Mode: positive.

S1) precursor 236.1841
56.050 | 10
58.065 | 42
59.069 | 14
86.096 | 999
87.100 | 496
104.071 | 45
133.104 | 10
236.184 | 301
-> Unassigned. Elutes at 8.8 min.

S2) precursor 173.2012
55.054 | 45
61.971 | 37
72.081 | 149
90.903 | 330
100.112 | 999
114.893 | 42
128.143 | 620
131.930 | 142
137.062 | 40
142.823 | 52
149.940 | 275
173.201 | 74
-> Likely formula C10H24N2 ([M+H]+, ion C10H25N2+). Elutes at 9.1 min.
Fragment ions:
m/z 173.201 C10H25N2+ (precursor)
m/z 128.143 C8H18N+ (loss of C2H7N)
m/z 100.112 C6H14N+ (loss of C4H11N)
m/z 72.081 C4H10N+
m/z 55.054 C4H7+

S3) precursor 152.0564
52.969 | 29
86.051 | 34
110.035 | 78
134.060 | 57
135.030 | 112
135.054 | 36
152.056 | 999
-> Ion formula C5H6N5O+; adduct and structure open. Elutes at 9.1 min.
Fragment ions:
m/z 152.056 C5H6N5O+ (precursor)
m/z 135.054 C5H5N5+•
m/z 135.030 C5H3N4O+ (loss of NH3)
m/z 110.035 C4H4N3O+ (loss of CH2N2)

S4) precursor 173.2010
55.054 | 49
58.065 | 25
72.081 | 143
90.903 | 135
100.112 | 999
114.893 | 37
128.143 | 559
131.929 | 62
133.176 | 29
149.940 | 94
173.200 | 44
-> Likely formula C10H24N2 ([M+H]+, ion C10H25N2+). Class: Organonitrogen compounds. Elutes at 9.4 min.
Fragment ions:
m/z 173.200 C10H25N2+ (precursor)
m/z 128.143 C8H18N+ (loss of C2H7N)
m/z 100.112 C6H14N+ (loss of C4H11N)
m/z 72.081 C4H10N+
m/z 55.054 C4H7+

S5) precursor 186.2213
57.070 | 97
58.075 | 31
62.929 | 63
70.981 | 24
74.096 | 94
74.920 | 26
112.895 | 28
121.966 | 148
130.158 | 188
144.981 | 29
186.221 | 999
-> Ion formula C12H28N+; adduct and structure open. Elutes at 9.5 min.
Fragment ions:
m/z 186.221 C12H28N+ (precursor)
m/z 130.158 C8H20N+ (loss of C4H8)
m/z 74.096 C4H12N+
m/z 57.070 C4H9+

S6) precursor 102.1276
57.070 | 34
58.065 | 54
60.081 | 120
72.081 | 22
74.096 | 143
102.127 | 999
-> Ion formula C6H16N+; adduct and structure open. Elutes at 9.6 min.
Fragment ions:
m/z 102.127 C6H16N+ (precursor)
m/z 74.096 C4H12N+ (loss of C2H4)
m/z 72.081 C4H10N+ (loss of C2H6)
m/z 60.081 C3H10N+ (loss of C3H6)
m/z 58.065 C3H8N+ (loss of C3H8)
m/z 57.070 C4H9+ (loss of C2H7N)

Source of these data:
Source: Mus musculus
Instrument: Q Exactive
Material: feces
Strain: C57BL/6J
Method: Q Exactive
Data set: Hyperglycemic Gut Antibiotic Resilience
Tags: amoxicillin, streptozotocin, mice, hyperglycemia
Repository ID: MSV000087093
